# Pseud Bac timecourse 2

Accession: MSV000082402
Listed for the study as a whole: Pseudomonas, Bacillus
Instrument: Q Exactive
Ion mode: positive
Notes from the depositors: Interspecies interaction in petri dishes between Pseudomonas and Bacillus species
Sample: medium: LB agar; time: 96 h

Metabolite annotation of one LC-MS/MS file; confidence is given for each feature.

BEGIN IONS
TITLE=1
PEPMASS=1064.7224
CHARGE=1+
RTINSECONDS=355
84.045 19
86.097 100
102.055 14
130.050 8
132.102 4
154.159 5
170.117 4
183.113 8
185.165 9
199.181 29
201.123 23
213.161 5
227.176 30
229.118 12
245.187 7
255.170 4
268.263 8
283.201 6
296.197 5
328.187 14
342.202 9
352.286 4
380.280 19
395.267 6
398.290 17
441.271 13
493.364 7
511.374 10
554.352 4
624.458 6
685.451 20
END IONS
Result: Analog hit: Surfactin B | CC(C)CCCCCCCCC1CC(=O)NC(CCC(=O)O)C(=O)NC(CC(C)C)C(=O)NC(CC(C)C)C(=O)NC(C(C)C)C(=O)NC(CC(=O)O)C(=O)NC(CC(C)C)C(=O)NC(CC(C)C)C(=O)O1 | [M+H]+ | delta +42.0470 | +C3H6. Ion C55H98N7O13+, neutral C55H97N7O13. Probably C3H6 more (longer chain); the site is not known.
Peak formulas, by exact mass: 84.045 C4H6NO+; 86.097 C5H12N+; 102.055 C4H8NO2+; 130.050 C5H8NO3+; 132.102 C6H14NO2+; 154.159 C10H20N+; 170.117 C9H16NO2+; 183.113 C9H15N2O2+; 185.165 C10H21N2O+; 199.181 C11H23N2O+; 201.123 C9H17N2O3+; 213.161 C11H21N2O2+; 227.176 C12H23N2O2+; 229.118 C10H17N2O4+; 245.187 C12H25N2O3+; 255.170 C13H23N2O3+; 268.263 C17H34NO+; 283.201 C15H27N2O3+; 296.197 C15H26N3O3+; 328.187 C15H26N3O5+; 342.202 C16H28N3O5+; 352.286 C21H38NO3+; 511.374 C28H51N2O6+

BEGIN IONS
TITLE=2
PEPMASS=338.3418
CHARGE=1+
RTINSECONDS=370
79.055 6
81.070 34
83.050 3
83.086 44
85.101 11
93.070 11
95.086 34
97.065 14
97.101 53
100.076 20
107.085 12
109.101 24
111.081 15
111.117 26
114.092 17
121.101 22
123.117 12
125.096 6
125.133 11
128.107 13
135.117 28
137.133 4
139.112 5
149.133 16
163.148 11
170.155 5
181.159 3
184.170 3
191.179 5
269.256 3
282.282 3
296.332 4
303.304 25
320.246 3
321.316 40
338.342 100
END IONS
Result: The ion is C22H44NO+. Possibly formed in the source.
Peak formulas, by exact mass: 79.055 C6H7+; 81.070 C6H9+; 83.050 C5H7O+; 83.086 C6H11+; 85.101 C6H13+; 93.070 C7H9+; 95.086 C7H11+; 97.065 C6H9O+; 97.101 C7H13+; 100.076 C5H10NO+; 107.085 C8H11+; 109.101 C8H13+; 111.081 C7H11O+; 111.117 C8H15+; 114.092 C6H12NO+; 121.101 C9H13+; 123.117 C9H15+; 125.096 C8H13O+; 125.133 C9H17+; 128.107 C7H14NO+; 135.117 C10H15+; 137.133 C10H17+; 139.112 C9H15O+; 149.133 C11H17+; 163.148 C12H19+; 170.155 C10H20NO+; 181.159 C12H21O+; 184.170 C11H22NO+; 296.332 C20H42N+; 303.304 C22H39+; 321.316 C22H41O+; 338.342 precursor

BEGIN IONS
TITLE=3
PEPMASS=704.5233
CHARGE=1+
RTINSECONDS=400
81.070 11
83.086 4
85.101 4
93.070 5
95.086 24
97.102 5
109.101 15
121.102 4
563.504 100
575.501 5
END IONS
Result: [M+H]+ of PE 33:1, C38H74NO8P (rule-based lipid annotation).
Peak formulas, by exact mass: 81.070 C6H9+; 83.086 C6H11+; 85.101 C6H13+; 93.070 C7H9+; 95.086 C7H11+; 97.102 C7H13+; 109.101 C8H13+; 121.102 C9H13+; 563.504 C36H67O4+

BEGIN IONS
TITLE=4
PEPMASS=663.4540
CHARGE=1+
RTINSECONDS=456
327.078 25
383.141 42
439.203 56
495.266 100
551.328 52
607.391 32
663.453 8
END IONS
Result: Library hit: Tris(2,4-di-tert-butylphenyl)phosphate; C42H63O4P; [M+H]+; CC(C)(C)c1cc(C(C)(C)C)ccc1OP(=O)(Oc1ccc(C(C)(C)C)cc1C(C)(C)C)Oc1ccc(C(C)(C)C)cc1C(C)(C)C. A positional isomer or stereoisomer could give the same spectrum.
Peak formulas, by exact mass: 383.141 C22H24O4P+; 439.203 C26H32O4P+; 495.266 C30H40O4P+; 551.328 C34H48O4P+; 607.391 C38H56O4P+; 663.453 precursor

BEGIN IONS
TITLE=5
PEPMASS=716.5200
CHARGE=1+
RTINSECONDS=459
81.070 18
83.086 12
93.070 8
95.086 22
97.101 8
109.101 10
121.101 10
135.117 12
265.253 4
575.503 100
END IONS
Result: Level 3: PE 34:2 | C39H74NO8P | [M+H]+.
Peak formulas, by exact mass: 81.070 C6H9+; 83.086 C6H11+; 93.070 C7H9+; 95.086 C7H11+; 97.101 C7H13+; 109.101 C8H13+; 121.101 C9H13+; 135.117 C10H15+; 265.253 C18H33O+; 575.503 C37H67O4+

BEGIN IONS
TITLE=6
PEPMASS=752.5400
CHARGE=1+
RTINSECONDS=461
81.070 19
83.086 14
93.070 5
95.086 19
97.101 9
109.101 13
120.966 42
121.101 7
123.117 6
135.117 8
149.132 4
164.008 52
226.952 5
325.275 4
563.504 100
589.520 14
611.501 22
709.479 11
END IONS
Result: PG 33:1, C39H75O10P, [M+NH4]+; phosphatidylglycerol (or its isomer BMP) by its class-specific fragments. Sum composition; the individual chains are not resolved.
Peak formulas, by exact mass: 81.070 C6H9+; 83.086 C6H11+; 93.070 C7H9+; 95.086 C7H11+; 97.101 C7H13+; 109.101 C8H13+; 121.101 C9H13+; 123.117 C9H15+; 135.117 C10H15+; 149.132 C11H17+; 325.275 C20H37O3+; 563.504 C36H67O4+; 589.520 C38H69O4+; 611.501 C33H72O7P+
